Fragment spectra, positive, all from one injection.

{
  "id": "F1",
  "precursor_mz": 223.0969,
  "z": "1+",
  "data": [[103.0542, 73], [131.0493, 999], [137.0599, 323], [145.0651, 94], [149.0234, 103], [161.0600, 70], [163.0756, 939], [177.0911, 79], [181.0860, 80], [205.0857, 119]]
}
Ion C12H15O4+, likely [M+H]+ of C12H14O4; structure open. Confidence 0.89. RT = 0.4 min.
Annotated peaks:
  103.0542 C8H7+ (C4H8O4 lost)
  131.0493 C9H7O+ (C3H8O3 lost)
  137.0599 C8H9O2+ (C4H6O2 lost)
  145.0651 C10H9O+ (C2H6O3 lost)
  149.0234 C8H5O3+ (C4H10O lost)
  161.0600 C10H9O2+ (C2H6O2 lost)
  163.0756 C10H11O2+ (C2H4O2 lost)
  177.0911 C11H13O2+ (CH2O2 lost)
  181.0860 C10H13O3+ (C2H2O lost)
  205.0857 C12H13O3+ (H2O lost)
Candidates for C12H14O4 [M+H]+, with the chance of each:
  11% coniferyl acetate, COc1cc(C=CCOC(C)=O)ccc1O
  89% other

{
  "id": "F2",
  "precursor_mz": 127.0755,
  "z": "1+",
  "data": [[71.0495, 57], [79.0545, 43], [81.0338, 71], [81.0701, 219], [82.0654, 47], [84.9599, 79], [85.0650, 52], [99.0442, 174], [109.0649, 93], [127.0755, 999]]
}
The ion is C7H11O2+. Confidence 1.00. RT = 1.2 min.
Annotated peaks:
  71.0495 C4H7O+ (C3H4O lost)
  79.0545 C6H7+ (CH4O2 lost)
  81.0338 C5H5O+ (C2H6O lost)
  81.0701 C6H9+ (CH2O2 lost)
  85.0650 C5H9O+ (C2H2O lost)
  99.0442 C5H7O2+ (C2H4 lost)
  109.0649 C7H9O+ (H2O lost)
  127.0755 precursor

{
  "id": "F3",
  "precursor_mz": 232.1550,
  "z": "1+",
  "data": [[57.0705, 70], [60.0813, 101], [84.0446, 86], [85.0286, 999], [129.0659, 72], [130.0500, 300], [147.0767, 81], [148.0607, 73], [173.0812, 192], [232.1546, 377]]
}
Fragments are those of a acylcarnitine. Mass fits CAR 4:0, C11H21NO4, as [M+H]+. RT = 0.9 min.
Annotated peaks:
  57.0705 C4H9+ (C7H13NO4 lost)
  60.0813 C3H10N+ (C8H12O4 lost)
  84.0446 C4H6NO+ (C7H16O3 lost)
  85.0286 C4H5O2+ (C7H17NO2 lost)
  130.0500 C5H8NO3+ (C6H14O lost)
  148.0607 C5H10NO4+ (C6H12 lost)
  173.0812 C8H13O4+ (C3H9N lost)
  232.1546 precursor

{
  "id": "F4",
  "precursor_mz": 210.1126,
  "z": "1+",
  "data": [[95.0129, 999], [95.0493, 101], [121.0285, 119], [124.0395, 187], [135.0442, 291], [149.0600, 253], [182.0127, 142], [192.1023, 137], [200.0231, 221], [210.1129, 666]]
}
Ion C11H16NO3+, likely [M+H]+ of C11H15NO3; structure open. Confidence 0.88. RT = 0.7 min.
Annotated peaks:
  95.0129 C5H3O2+ (C6H13NO lost)
  95.0493 C6H7O+ (C5H9NO2 lost)
  121.0285 C7H5O2+ (C4H11NO lost)
  124.0395 C6H6NO2+ (C5H10O lost)
  135.0442 C8H7O2+ (C3H9NO lost)
  149.0600 C9H9O2+ (C2H7NO lost)
  192.1023 C11H14NO2+ (H2O lost)
  210.1129 precursor

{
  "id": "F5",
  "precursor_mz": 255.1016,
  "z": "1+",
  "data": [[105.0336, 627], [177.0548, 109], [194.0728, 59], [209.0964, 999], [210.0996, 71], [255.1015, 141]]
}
[M+H]+ of C16H14O3. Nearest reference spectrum Ketoprofen, CC(C(=O)O)c1cccc(C(=O)c2ccccc2)c1; the fit is partial, so an isomer is as likely. Compound class: Benzenoids > Benzene and substituted derivatives. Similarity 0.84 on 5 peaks. RT = 0.4 min.
Annotated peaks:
  105.0336 C7H5O+ (C9H10O2 lost)
  177.0548 C10H9O3+ (C6H6 lost)
  209.0964 C15H13O+ (CH2O2 lost)
  255.1015 precursor

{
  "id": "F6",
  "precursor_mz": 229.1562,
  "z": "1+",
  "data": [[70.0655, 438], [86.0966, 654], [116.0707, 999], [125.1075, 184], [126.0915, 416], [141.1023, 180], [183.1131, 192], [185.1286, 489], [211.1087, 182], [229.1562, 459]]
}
Ion C11H21N2O3+, likely [M+H]+ of C11H20N2O3; structure open. Likely class: Carboxylic acids and derivatives. Confidence 0.92. RT = 0.8 min.
Annotated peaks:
  70.0655 C4H8N+ (C7H13NO3 lost)
  86.0966 C5H12N+ (C6H9NO3 lost)
  116.0707 C5H10NO2+ (C6H11NO lost)
  125.1075 C7H13N2+ (C4H8O3 lost)
  126.0915 C7H12NO+ (C4H9NO2 lost)
  141.1023 C7H13N2O+ (C4H8O2 lost)
  183.1131 C9H15N2O2+ (C2H6O lost)
  185.1286 C9H17N2O2+ (C2H4O lost)
  229.1562 precursor

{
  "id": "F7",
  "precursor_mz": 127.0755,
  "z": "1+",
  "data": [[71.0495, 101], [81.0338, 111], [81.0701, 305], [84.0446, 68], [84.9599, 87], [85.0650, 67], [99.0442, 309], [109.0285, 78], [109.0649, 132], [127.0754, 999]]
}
The ion is C7H11O2+. Confidence 1.00. RT = 0.9 min.
Annotated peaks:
  71.0495 C4H7O+ (C3H4O lost)
  81.0338 C5H5O+ (C2H6O lost)
  81.0701 C6H9+ (CH2O2 lost)
  85.0650 C5H9O+ (C2H2O lost)
  99.0442 C5H7O2+ (C2H4 lost)
  109.0649 C7H9O+ (H2O lost)
  127.0754 precursor

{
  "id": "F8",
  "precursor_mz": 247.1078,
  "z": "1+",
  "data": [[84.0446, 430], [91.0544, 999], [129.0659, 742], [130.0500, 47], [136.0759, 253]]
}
C13H14N2O3, seen as [M+H]+. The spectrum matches Antineoplaston A10, c1ccc(CC(=O)NC2CCC(=O)NC2=O)cc1 (MSI level 2). Class: Organic acids and derivatives > Carboxylic acids and derivatives. RT = 0.4 min.
Annotated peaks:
  84.0446 C4H6NO+ (C9H9NO2 lost)
  91.0544 C7H7+ benzyl/tropylium
  129.0659 C5H9N2O2+ (*NC1CCC(=O)NC1=O)
  136.0759 C8H10NO+ (*NC(=O)Cc1ccccc1)

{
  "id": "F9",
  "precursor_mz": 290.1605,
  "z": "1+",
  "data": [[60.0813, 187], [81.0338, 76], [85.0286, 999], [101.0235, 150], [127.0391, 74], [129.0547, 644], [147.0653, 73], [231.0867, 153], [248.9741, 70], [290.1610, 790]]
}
acylcarnitine; CAR 6:1;O2; C13H23NO6; [M+H]+. Only the carbons, unsaturation and extra oxygens of the chain are known. RT = 1.0 min.
Annotated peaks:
  60.0813 C3H10N+
  81.0338 C5H5O+
  85.0286 C4H5O2+
  101.0235 C4H5O3+ (C9H19NO3 lost)
  127.0391 C6H7O3+ (C7H17NO3 lost)
  129.0547 C6H9O3+ (C7H15NO3 lost)
  147.0653 C6H11O4+ (C7H13NO2 lost)
  231.0867 C10H15O6+ (C3H9N lost)
  290.1610 precursor

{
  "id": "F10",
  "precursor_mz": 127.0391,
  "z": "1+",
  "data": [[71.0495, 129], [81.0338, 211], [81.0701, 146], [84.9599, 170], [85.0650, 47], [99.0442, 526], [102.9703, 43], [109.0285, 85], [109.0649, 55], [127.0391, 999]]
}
The ion is C6H7O3+. Confidence 1.00. RT = 1.1 min.
Annotated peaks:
  71.0495 C4H7O+ (C2O2 lost)
  81.0338 C5H5O+ (CH2O2 lost)
  99.0442 C5H7O2+ (CO lost)
  109.0285 C6H5O2+ (H2O lost)
  127.0391 precursor

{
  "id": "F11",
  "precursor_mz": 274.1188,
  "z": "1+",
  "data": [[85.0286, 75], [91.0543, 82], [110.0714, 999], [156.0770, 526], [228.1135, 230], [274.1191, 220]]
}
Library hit: c1ncc(CC(NC(=O)Cc2ccccc2)C(=O)O)[nH]1; C14H15N3O3; [M+H]+. RT = 0.9 min.
Annotated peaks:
  91.0543 C7H7+ benzyl/tropylium
  110.0714 C5H8N3+ histidine immonium
  156.0770 C6H10N3O2+ (*NC(Cc1cnc[nH]1)C(=O)O)
  228.1135 C13H14N3O+ (CH2O2 lost)
  274.1191 precursor

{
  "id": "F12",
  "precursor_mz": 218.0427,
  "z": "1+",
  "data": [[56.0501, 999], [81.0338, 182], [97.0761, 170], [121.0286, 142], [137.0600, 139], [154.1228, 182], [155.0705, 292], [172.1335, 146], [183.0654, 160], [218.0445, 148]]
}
Ion C9H9NNaO4+, likely [M+Na]+ of C9H9NO4; structure open. Another ion of the same compound would help confirm this. Confidence 0.91. RT = 0.9 min.
Annotated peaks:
  56.0501 C3H6N+ (C6H3NaO4 lost)
  81.0338 C5H5O+ (C4H4NNaO3 lost)
  121.0286 C7H5O2+ (C2H4NNaO2 lost)
  137.0600 C8H9O2+ (CNNaO2 lost)
  218.0445 precursor

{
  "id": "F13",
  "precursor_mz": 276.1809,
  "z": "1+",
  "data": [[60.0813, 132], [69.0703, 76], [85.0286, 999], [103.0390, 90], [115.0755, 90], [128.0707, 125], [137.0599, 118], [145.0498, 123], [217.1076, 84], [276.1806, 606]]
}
Lipid: CAR 6:0;O (C13H25NO5, [M+H]+). RT = 1.0 min.
Annotated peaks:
  60.0813 C3H10N+
  69.0703 C5H9+
  85.0286 C4H5O2+ (C9H21NO3 lost)
  103.0390 C4H7O3+ (C9H19NO2 lost)
  115.0755 C6H11O2+ (C7H15NO3 lost)
  128.0707 C6H10NO2+ (C7H16O3 lost)
  137.0599 C8H9O2+ (C5H17NO3 lost)
  145.0498 C6H9O4+ (C7H17NO lost)
  217.1076 C10H17O5+ (C3H9N lost)
  276.1806 precursor

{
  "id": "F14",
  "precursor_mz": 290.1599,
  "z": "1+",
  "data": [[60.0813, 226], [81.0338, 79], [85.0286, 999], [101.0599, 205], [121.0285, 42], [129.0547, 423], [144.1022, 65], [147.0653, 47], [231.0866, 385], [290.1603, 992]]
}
CAR 6:1;O2, C13H23NO6, [M+H]+; acylcarnitine by its class-specific fragments. The places of the oxygens and of any double bond are not determined. RT = 0.8 min.
Annotated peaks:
  60.0813 C3H10N+
  81.0338 C5H5O+
  85.0286 C4H5O2+
  101.0599 C5H9O2+ (C8H15NO4 lost)
  121.0285 C7H5O2+ (C6H19NO4 lost)
  129.0547 C6H9O3+ (C7H15NO3 lost)
  144.1022 C7H14NO2+ (C6H10O4 lost)
  147.0653 C6H11O4+ (C7H13NO2 lost)
  231.0866 C10H15O6+ (C3H9N lost)
  290.1603 precursor

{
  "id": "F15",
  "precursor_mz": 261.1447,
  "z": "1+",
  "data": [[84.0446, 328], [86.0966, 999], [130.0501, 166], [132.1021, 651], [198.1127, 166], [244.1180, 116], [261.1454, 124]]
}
gamma-Glutamylleucine, C11H20N2O5, [M+H]+, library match (level 2). SMILES CC(C)CC(N=C(O)CCC(N)C(=O)O)C(=O)O A positional isomer or stereoisomer could give the same spectrum. Class: Organic acids and derivatives / Carboxylic acids and derivatives. RT = 1.1 min.
Annotated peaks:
  84.0446 C4H6NO+ (C7H15NO4 lost)
  86.0966 C5H12N+ (C6H9NO5 lost)
  130.0501 C5H8NO3+ (C6H13NO2 lost)
  132.1021 C6H14NO2+ (C5H7NO3 lost)
  198.1127 C10H16NO3+ (CH5NO2 lost)
  244.1180 C11H18NO5+ (NH3 lost)
  261.1454 precursor

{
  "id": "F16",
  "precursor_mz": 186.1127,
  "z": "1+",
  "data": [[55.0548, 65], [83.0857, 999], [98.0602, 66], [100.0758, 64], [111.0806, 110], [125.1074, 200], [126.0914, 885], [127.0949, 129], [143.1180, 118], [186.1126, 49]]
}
The ion is C9H16NO3+. Confidence 0.99. RT = 0.4 min.
Annotated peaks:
  55.0548 C4H7+ (C5H9NO3 lost)
  83.0857 C6H11+ (C3H5NO3 lost)
  98.0602 C5H8NO+ (C4H8O2 lost)
  100.0758 C5H10NO+ (C4H6O2 lost)
  111.0806 C7H11O+ (C2H5NO2 lost)
  126.0914 C7H12NO+ (C2H4O2 lost)
  186.1126 precursor

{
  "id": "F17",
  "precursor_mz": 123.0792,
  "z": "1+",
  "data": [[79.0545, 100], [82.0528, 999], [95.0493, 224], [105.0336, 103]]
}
No confident match or formula. RT = 0.5 min

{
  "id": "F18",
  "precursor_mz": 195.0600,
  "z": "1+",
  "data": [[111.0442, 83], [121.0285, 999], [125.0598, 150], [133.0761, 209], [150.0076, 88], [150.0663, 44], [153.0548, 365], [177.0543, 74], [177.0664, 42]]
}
Unknown. RT = 1.1 min

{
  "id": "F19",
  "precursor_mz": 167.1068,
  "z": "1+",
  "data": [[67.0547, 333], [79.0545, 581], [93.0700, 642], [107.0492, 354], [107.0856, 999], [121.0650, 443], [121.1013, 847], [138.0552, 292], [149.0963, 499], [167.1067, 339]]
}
Precursor ion composition C10H15O2+; no structure assigned. RT = 0.3 min.
Annotated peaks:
  67.0547 C5H7+ (C5H8O2 lost)
  79.0545 C6H7+ (C4H8O2 lost)
  93.0700 C7H9+ (C3H6O2 lost)
  107.0492 C7H7O+ (C3H8O lost)
  107.0856 C8H11+ (C2H4O2 lost)
  121.0650 C8H9O+ (C2H6O lost)
  121.1013 C9H13+ (CH2O2 lost)
  149.0963 C10H13O+ (H2O lost)
  167.1067 precursor

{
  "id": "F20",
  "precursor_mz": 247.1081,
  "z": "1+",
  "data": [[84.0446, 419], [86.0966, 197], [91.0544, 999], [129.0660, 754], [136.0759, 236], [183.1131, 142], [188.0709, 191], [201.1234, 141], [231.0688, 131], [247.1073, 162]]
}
Formula C13H14N2O3, ion [M+H]+. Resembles Antineoplaston A10 (O=C1CCC(NC(=O)Cc2ccccc2)C(=O)N1) but not peak for peak; possibly an isomer. Compound class: Carboxylic acids and derivatives. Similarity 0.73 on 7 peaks. RT = 1.1 min.
Annotated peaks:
  84.0446 C4H6NO+ (C9H9NO2 lost)
  91.0544 C7H7+ (C6H8N2O3 lost)
  129.0660 C5H9N2O2+ (C8H6O lost)
  136.0759 C8H10NO+ (C5H5NO2 lost)
  247.1073 precursor

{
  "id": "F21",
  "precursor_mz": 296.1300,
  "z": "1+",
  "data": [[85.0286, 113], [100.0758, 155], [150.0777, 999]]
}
No annotation. RT = 0.8 min

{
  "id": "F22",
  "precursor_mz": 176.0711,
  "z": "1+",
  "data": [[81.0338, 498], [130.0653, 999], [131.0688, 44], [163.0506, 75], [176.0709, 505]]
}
The ion is C10H10NO2+. Likely class: Indoles and derivatives. Confidence 0.99. RT = 1.1 min.
Annotated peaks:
  81.0338 C5H5O+ (C5H5NO lost)
  130.0653 C9H8N+ (CH2O2 lost)
  176.0709 precursor

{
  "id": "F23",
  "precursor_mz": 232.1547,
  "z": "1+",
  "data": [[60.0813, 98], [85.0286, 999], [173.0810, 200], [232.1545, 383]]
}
Lipid: CAR 4:0 (C11H21NO4, [M+H]+). RT = 0.7 min.
Annotated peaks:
  60.0813 C3H10N+ (C8H12O4 lost)
  85.0286 C4H5O2+ (C7H17NO2 lost)
  173.0810 C8H13O4+ (C3H9N lost)
  232.1545 precursor

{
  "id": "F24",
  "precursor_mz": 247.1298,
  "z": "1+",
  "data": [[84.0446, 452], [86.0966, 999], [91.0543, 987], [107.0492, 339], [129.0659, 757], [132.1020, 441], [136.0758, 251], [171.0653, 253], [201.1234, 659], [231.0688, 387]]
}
Ion C10H19N2O5+, likely [M+H]+ of C10H18N2O5; structure open. Confidence 0.99. RT = 0.9 min.
Annotated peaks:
  84.0446 C4H6NO+ (C6H13NO4 lost)
  86.0966 C5H12N+ (C5H7NO5 lost)
  91.0543 C7H7+ (C3H12N2O5 lost)
  107.0492 C7H7O+ (C3H12N2O4 lost)
  129.0659 C5H9N2O2+ (C5H10O3 lost)
  132.1020 C6H14NO2+ (C4H5NO3 lost)
  136.0758 C8H10NO+ (C2H9NO4 lost)
  171.0653 C8H11O4+ (C2H8N2O lost)
  201.1234 C9H17N2O3+ (CH2O2 lost)
Candidates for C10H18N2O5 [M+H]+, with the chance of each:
  7% Asp-Ile, CCC(C)C(NC(=O)C(N)CC(=O)O)C(=O)O
  3% beta-Asp-Ile, CCC(C)C(NC(=O)CC(N)C(=O)O)C(=O)O
  3% beta-Aspartylleucine, CC(C)CC(NC(=O)CC(N)C(=O)O)C(=O)O
  87% other

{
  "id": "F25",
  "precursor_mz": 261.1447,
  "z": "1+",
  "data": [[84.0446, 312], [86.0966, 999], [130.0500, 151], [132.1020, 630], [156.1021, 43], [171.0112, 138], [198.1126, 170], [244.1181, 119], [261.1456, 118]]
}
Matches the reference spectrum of gamma-Glutamylleucine. Formula C11H20N2O5, ion [M+H]+, structure CC(C)CC(N=C(O)CCC(N)C(=O)O)C(=O)O. No standard was run, so an isomer is possible. Class: Carboxylic acids and derivatives. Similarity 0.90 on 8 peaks. RT = 0.6 min.
Annotated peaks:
  84.0446 C4H6NO+ (C7H15NO4 lost)
  86.0966 C5H12N+ (C6H9NO5 lost)
  130.0500 C5H8NO3+ (C6H13NO2 lost)
  132.1020 C6H14NO2+ (C5H7NO3 lost)
  198.1126 C10H16NO3+ (CH5NO2 lost)
  244.1181 C11H18NO5+ (NH3 lost)
  261.1456 precursor

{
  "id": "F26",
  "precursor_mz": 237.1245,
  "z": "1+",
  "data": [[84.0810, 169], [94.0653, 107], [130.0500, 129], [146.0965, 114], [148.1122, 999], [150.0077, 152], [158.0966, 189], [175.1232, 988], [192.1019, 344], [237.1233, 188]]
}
The ion is C12H17N2O3+. Confidence 0.92. RT = 0.7 min.
Annotated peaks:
  84.0810 C5H10N+ (C7H7NO3 lost)
  94.0653 C6H8N+ (C6H9NO3 lost)
  130.0500 C5H8NO3+ (C7H9N lost)
  146.0965 C10H12N+ (C2H5NO3 lost)
  148.1122 C10H14N+ (C2H3NO3 lost)
  158.0966 C11H12N+ (CH5NO3 lost)
  175.1232 C11H15N2+ (CH2O3 lost)
  192.1019 C11H14NO2+ (CH3NO lost)
  237.1233 precursor

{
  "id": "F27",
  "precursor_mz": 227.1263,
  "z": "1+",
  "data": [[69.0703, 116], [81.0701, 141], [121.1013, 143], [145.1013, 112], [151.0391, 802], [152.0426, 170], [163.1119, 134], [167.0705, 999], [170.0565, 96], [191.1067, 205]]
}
The ion is C12H19O4+. Confidence 0.92. RT = 0.5 min.
Annotated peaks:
  69.0703 C5H9+ (C7H10O4 lost)
  81.0701 C6H9+ (C6H10O4 lost)
  121.1013 C9H13+ (C3H6O4 lost)
  145.1013 C11H13+ (CH6O4 lost)
  163.1119 C11H15O+ (CH2O2 + H2O lost)
  167.0705 C9H11O3+ (C3H8O lost)
  191.1067 C12H15O2+ (2 H2O lost)

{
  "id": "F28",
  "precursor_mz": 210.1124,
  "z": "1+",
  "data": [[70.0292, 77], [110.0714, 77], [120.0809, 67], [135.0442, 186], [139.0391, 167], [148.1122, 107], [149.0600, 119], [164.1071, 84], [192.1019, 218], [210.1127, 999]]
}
The ion is C11H16NO3+. Confidence 0.94. RT = 0.9 min.
Annotated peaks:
  70.0292 C3H4NO+ (C8H12O2 lost)
  120.0809 C8H10N+ (C3H6O3 lost)
  135.0442 C8H7O2+ (C3H9NO lost)
  139.0391 C7H7O3+ (C4H9N lost)
  148.1122 C10H14N+ (CH2O3 lost)
  149.0600 C9H9O2+ (C2H7NO lost)
  164.1071 C10H14NO+ (CH2O2 lost)
  192.1019 C11H14NO2+ (H2O lost)
  210.1127 precursor

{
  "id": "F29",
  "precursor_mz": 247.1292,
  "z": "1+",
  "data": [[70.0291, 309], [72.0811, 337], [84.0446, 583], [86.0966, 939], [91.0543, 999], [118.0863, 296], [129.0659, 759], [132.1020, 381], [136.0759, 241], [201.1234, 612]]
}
Ion C10H19N2O5+, likely [M+H]+ of C10H18N2O5; structure open. Confidence 0.99. RT = 0.6 min.
Annotated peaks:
  70.0291 C3H4NO+ (C7H15NO4 lost)
  72.0811 C4H10N+ (C6H9NO5 lost)
  84.0446 C4H6NO+ (C6H13NO4 lost)
  86.0966 C5H12N+ (C5H7NO5 lost)
  91.0543 C7H7+ (C3H12N2O5 lost)
  118.0863 C5H12NO2+ (C5H7NO3 lost)
  129.0659 C5H9N2O2+ (C5H10O3 lost)
  132.1020 C6H14NO2+ (C4H5NO3 lost)
  136.0759 C8H10NO+ (C2H9NO4 lost)
  201.1234 C9H17N2O3+ (CH2O2 lost)
Candidates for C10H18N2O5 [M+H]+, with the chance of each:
  7% Asp-Ile, CCC(C)C(NC(=O)C(N)CC(=O)O)C(=O)O
  3% beta-Asp-Ile, CCC(C)C(NC(=O)CC(N)C(=O)O)C(=O)O
  3% beta-Aspartylleucine, CC(C)CC(NC(=O)CC(N)C(=O)O)C(=O)O
  87% other

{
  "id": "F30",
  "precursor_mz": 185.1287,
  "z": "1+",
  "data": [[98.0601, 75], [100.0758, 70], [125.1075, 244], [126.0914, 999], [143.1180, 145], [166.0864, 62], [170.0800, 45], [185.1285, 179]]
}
The ion is C9H17N2O2+. Likely class: Pyrrolidines. Confidence 1.00. RT = 0.6 min.
Annotated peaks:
  98.0601 C5H8NO+ (C4H9NO lost)
  100.0758 C5H10NO+ (C4H7NO lost)
  125.1075 C7H13N2+ (C2H4O2 lost)
  126.0914 C7H12NO+ (C2H5NO lost)
  143.1180 C7H15N2O+ (C2H2O lost)
  185.1285 precursor

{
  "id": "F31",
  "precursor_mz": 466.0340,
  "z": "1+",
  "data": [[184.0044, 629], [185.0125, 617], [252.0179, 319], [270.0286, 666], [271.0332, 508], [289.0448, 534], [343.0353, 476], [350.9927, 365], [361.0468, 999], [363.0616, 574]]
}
Unassigned. RT = 0.8 min

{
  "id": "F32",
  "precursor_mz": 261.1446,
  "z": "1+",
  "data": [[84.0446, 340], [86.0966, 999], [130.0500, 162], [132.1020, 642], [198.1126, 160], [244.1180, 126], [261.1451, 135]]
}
Neutral formula C11H20N2O5 ([M+H]+); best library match gamma-Glutamylleucine, SMILES CC(C)CC(N=C(O)CCC(N)C(=O)O)C(=O)O. Regioisomers cannot be ruled out by MS2. Belongs to Organic acids and derivatives > Carboxylic acids and derivatives. RT = 1.0 min.
Annotated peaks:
  84.0446 C4H6NO+ (C7H15NO4 lost)
  86.0966 C5H12N+ (C6H9NO5 lost)
  130.0500 C5H8NO3+ (C6H13NO2 lost)
  132.1020 C6H14NO2+ (C5H7NO3 lost)
  198.1126 C10H16NO3+ (CH5NO2 lost)
  244.1180 C11H18NO5+ (NH3 lost)
  261.1451 precursor

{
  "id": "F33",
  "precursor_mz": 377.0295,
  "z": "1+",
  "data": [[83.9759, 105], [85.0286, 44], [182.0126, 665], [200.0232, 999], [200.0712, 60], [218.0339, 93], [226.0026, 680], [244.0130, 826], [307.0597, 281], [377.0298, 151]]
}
No annotation. RT = 0.7 min

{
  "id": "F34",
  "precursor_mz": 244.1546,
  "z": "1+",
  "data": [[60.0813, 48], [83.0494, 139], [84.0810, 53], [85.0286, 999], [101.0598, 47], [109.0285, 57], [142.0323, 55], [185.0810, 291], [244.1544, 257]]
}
CAR 5:1, C12H22NO4, [M]+ (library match). Class: acylcarnitine. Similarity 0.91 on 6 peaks. RT = 1.1 min.
Annotated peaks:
  60.0813 C3H10N+ (C9H12O4 lost)
  83.0494 C5H7O+ (C7H15NO3 lost)
  85.0286 C4H5O2+ (C8H17NO2 lost)
  101.0598 C5H9O2+ (C7H13NO2 lost)
  185.0810 C9H13O4+ (C3H9N lost)
  244.1544 precursor

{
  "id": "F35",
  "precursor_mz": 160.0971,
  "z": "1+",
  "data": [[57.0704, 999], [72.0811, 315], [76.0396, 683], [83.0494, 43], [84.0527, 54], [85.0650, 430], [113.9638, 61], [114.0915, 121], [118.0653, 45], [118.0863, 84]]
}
Ion C7H14NO3+, likely [M+H]+ of C7H13NO3; structure open. Likely class: Carboxylic acids and derivatives. Confidence 0.99. RT = 0.9 min.
Annotated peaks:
  57.0704 C4H9+ (C3H5NO3 lost)
  72.0811 C4H10N+ (C3H4O3 lost)
  76.0396 C2H6NO2+ (C5H8O lost)
  83.0494 C5H7O+ (C2H7NO2 lost)
  85.0650 C5H9O+ (C2H5NO2 lost)
  114.0915 C6H12NO+ (CH2O2 lost)
  118.0863 C5H12NO2+ (C2H2O lost)
Candidates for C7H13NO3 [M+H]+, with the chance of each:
  18% Gly-C5:0, CCCCC(=O)NCC(=O)O
  8% Isovalerylglycine, CC(C)CC(=O)NCC(=O)O
  74% other

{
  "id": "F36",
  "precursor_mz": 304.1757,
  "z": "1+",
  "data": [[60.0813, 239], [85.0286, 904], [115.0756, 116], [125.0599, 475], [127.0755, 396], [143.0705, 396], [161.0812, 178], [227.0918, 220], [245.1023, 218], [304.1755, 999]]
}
Lipid: CAR 7:1;O2 (C14H25NO6, [M+H]+). The places of the oxygens and of any double bond are not determined. RT = 1.2 min.
Annotated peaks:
  60.0813 C3H10N+
  85.0286 C4H5O2+
  115.0756 C6H11O2+ (C8H15NO4 lost)
  125.0599 C7H9O2+ (C7H17NO4 lost)
  127.0755 C7H11O2+ (C7H15NO4 lost)
  143.0705 C7H11O3+ (C7H15NO3 lost)
  161.0812 C7H13O4+ (C7H13NO2 lost)
  227.0918 C11H15O5+ (C3H11NO lost)
  245.1023 C11H17O6+ (C3H9N lost)
  304.1755 precursor

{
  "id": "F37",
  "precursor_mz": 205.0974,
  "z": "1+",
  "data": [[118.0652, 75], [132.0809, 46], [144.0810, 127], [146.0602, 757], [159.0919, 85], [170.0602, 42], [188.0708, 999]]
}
Level 2: Tryptophan | C11H12N2O2 | [M+H]+ | NC(Cc1c[nH]c2ccccc12)C(=O)O The spectrum does not separate it from O=C(O)CNCc1c[nH]c2ccccc12. Compound class: Indoles and derivatives. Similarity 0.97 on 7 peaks. RT = 1.1 min.
Annotated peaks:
  118.0652 C8H8N+ (C3H5NO2 lost)
  132.0809 C9H10N+ (C2H3NO2 lost)
  144.0810 C10H10N+ (CH3NO2 lost)
  146.0602 C9H8NO+ (C2H5NO lost)
  159.0919 C10H11N2+ (CH2O2 lost)
  170.0602 C11H8NO+ (H2O + NH3 lost)
  188.0708 C11H10NO2+ (NH3 lost)

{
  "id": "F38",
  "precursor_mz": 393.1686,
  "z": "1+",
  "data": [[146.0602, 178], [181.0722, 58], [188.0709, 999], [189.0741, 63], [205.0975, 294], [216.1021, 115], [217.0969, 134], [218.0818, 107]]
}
No annotation. RT = 1.1 min

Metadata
Sample origin: Homo sapiens
MS platform: Q Exactive
Preparation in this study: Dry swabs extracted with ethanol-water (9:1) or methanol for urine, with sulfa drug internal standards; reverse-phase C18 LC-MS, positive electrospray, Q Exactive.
Sample: clinical group: healthy; extract: methanol; material: urine; method: C18 positive ESI, Q Exactive
Project: Amerindians UrbanizationGradient
Tags: feces, urine, skin, urban
